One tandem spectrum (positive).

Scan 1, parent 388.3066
MZ 85.0282 INT 100.0 "C4H5O2+"
MZ 107.0857 INT 38.7 "C8H11+"
MZ 147.1156 INT 47.3
MZ 159.1165 INT 37.4 "C12H15+"
MZ 161.1326 INT 46.9 "C12H17+"
MZ 199.1484 INT 35.2 "C15H19+ loss of C6H23NO5"
MZ 309.2572 INT 35.2
MZ 337.2531 INT 36.5
MZ 355.2640 INT 61.5
MZ 388.3056 INT 87.9 "precursor"
Interpretation: Lipid: CAR 14:0;O (C21H41NO5, [M+H]+). Retention 335 s.

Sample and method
Sample origin: Acinonyx jubatus
Mass spectrometer: maXis
Sample metadata: method: C18 UHPLC, maXis Q-TOF, positive mode; material: feces; extract: 50% methanol; treatment: beef-only diet
Dataset: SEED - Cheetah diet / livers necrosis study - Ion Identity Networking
